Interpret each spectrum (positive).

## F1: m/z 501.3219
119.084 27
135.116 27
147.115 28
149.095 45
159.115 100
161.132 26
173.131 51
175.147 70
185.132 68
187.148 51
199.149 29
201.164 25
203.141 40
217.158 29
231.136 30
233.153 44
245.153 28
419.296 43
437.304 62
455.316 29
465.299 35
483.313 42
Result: The ion is C30H45O6+. Retention 5.6 min.
Peak formulas, by exact mass: m/z 119.084 C9H11+; m/z 135.116 C10H15+; m/z 147.115 C11H15+; m/z 149.095 C10H13O+; m/z 159.115 C12H15+; m/z 173.131 C13H17+; m/z 175.147 C13H19+; m/z 185.132 C14H17+; m/z 203.141 C14H19O+; m/z 217.158 C15H21O+; m/z 231.136 C15H19O2+; m/z 233.153 C15H21O2+; m/z 245.153 C16H21O2+; m/z 437.304 C29H41O3+ loss of CH2O2 + H2O; m/z 465.299 C30H41O4+ loss of 2 H2O

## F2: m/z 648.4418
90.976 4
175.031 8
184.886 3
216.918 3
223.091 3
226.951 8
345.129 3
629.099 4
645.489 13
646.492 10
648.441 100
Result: No confident match or formula. Retention 11.5 min.

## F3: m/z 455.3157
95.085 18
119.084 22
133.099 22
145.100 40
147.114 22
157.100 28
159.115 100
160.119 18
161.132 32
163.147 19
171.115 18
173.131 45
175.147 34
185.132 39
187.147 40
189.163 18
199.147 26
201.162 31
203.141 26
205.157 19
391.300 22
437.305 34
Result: The ion is C29H43O4+. Retention 5.2 min.
Peak formulas, by exact mass: m/z 95.085 C7H11+; m/z 119.084 C9H11+; m/z 133.099 C10H13+; m/z 145.100 C11H13+; m/z 157.100 C12H13+; m/z 159.115 C12H15+; m/z 161.132 C12H17+; m/z 163.147 C12H19+; m/z 171.115 C13H15+; m/z 173.131 C13H17+; m/z 175.147 C13H19+; m/z 185.132 C14H17+; m/z 187.147 C14H19+; m/z 189.163 C14H21+; m/z 199.147 C15H19+; m/z 201.162 C15H21+; m/z 203.141 C14H19O+; m/z 205.157 C14H21O+

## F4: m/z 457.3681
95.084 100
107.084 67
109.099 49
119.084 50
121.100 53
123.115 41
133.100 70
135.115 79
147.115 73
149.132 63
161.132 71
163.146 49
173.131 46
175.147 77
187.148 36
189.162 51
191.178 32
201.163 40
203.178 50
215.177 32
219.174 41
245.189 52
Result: The ion is C30H49O3+. Likely class: Prenol lipids. Retention 6.4 min.
Peak formulas, by exact mass: m/z 95.084 C7H11+; m/z 107.084 C8H11+; m/z 109.099 C8H13+; m/z 119.084 C9H11+; m/z 121.100 C9H13+; m/z 123.115 C9H15+; m/z 133.100 C10H13+; m/z 135.115 C10H15+; m/z 147.115 C11H15+; m/z 149.132 C11H17+; m/z 161.132 C12H17+; m/z 163.146 C12H19+; m/z 173.131 C13H17+; m/z 175.147 C13H19+; m/z 187.148 C14H19+; m/z 189.162 C14H21+; m/z 191.178 C14H23+; m/z 201.163 C15H21+; m/z 203.178 C15H23+; m/z 215.177 C16H23+; m/z 219.174 C15H23O+; m/z 245.189 C17H25O+

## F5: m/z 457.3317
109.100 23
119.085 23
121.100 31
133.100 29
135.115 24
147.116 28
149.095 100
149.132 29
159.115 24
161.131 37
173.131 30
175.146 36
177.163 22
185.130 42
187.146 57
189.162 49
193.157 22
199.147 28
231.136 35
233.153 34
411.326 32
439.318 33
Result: Ion C29H45O4+, likely [M+H]+ of C29H44O4; structure open. Retention 6.3 min.
Peak formulas, by exact mass: m/z 109.100 C8H13+; m/z 119.085 C9H11+; m/z 121.100 C9H13+; m/z 133.100 C10H13+; m/z 135.115 C10H15+; m/z 147.116 C11H15+; m/z 149.095 C10H13O+; m/z 149.132 C11H17+; m/z 159.115 C12H15+; m/z 161.131 C12H17+; m/z 173.131 C13H17+; m/z 175.146 C13H19+; m/z 177.163 C13H21+; m/z 185.130 C14H17+; m/z 187.146 C14H19+; m/z 189.162 C14H21+; m/z 193.157 C13H21O+; m/z 199.147 C15H19+; m/z 231.136 C15H19O2+; m/z 233.153 C15H21O2+; m/z 439.318 C29H43O3+ loss of H2O
Structure candidates for C29H44O4 [M+H]+, most likely first: 30-Norhederagenin, C=C1CCC2(C(=O)O)CCC3(C)C(=CCC4C5(C)CCC(O)C(C)(CO)C5CCC43C)C2C1, p=0.11; CC(C)=CCCC1=C2C(CC3(C)C2CC(O)C2C4(C)CCC(O)C(C)C4CCC23C)OC1=O, p=0.04; none of these, p=0.85

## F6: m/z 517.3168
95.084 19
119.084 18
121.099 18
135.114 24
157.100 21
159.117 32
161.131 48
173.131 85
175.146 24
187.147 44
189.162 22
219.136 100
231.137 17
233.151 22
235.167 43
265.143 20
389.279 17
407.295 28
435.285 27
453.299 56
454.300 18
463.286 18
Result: Ion C30H45O7+, likely [M+H]+ of C30H44O7; structure open. Retention 5.0 min.
Peak formulas, by exact mass: m/z 95.084 C7H11+; m/z 119.084 C9H11+; m/z 121.099 C9H13+; m/z 135.114 C10H15+; m/z 157.100 C12H13+; m/z 161.131 C12H17+; m/z 173.131 C13H17+; m/z 175.146 C13H19+; m/z 187.147 C14H19+; m/z 189.162 C14H21+; m/z 219.136 C14H19O2+; m/z 231.137 C15H19O2+; m/z 233.151 C15H21O2+; m/z 235.167 C15H23O2+; m/z 389.279 C28H37O+; m/z 435.285 C29H39O3+ loss of CH6O4; m/z 453.299 C29H41O4+ loss of CH2O2 + H2O

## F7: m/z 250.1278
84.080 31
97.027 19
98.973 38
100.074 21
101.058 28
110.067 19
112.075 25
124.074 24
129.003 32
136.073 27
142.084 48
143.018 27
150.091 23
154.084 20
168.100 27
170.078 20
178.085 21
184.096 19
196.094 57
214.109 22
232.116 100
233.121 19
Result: Ion C10H20NO6+, likely [M+H]+ of C10H19NO6; structure open. Retention 0.3 min.
Peak formulas, by exact mass: m/z 84.080 C5H10N+; m/z 97.027 C5H5O2+; m/z 100.074 C5H10NO+; m/z 101.058 C5H9O2+; m/z 112.075 C6H10NO+; m/z 124.074 C7H10NO+; m/z 136.073 C8H10NO+; m/z 142.084 C7H12NO2+; m/z 150.091 C9H12NO+; m/z 154.084 C8H12NO2+ loss of C2H8O4; m/z 168.100 C9H14NO2+ loss of CH6O4; m/z 170.078 C8H12NO3+ loss of C2H8O3; m/z 178.085 C10H12NO2+ loss of H8O4; m/z 184.096 C9H14NO3+ loss of CH6O3; m/z 196.094 C10H14NO3+ loss of 3 H2O; m/z 232.116 C10H18NO5+ loss of H2O
Structure candidates for C10H19NO6 [M+H]+, most likely first: O=C(O)CCCCNCC1(O)OCC(O)C1O, p=0.15; O=C(O)CCCCNCC(=O)C(O)C(O)CO (in silico), p=0.08; none of these, p=0.77

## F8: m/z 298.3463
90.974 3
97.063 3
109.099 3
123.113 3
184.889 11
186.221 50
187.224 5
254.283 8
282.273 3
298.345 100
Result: The ion is C20H44N+. Likely class: Organonitrogen compounds. Retention 12.1 min.
Peak formulas, by exact mass: m/z 186.221 C12H28N+; m/z 254.283 C17H36N+ loss of C3H8; m/z 298.345 C20H44N+ (precursor)

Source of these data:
Organism: Mus musculus
Acquired on: maXis
Genotype: TH-Cre
Time: before C21
Material: feces
Treatment: control virus (no DREADD) with C21
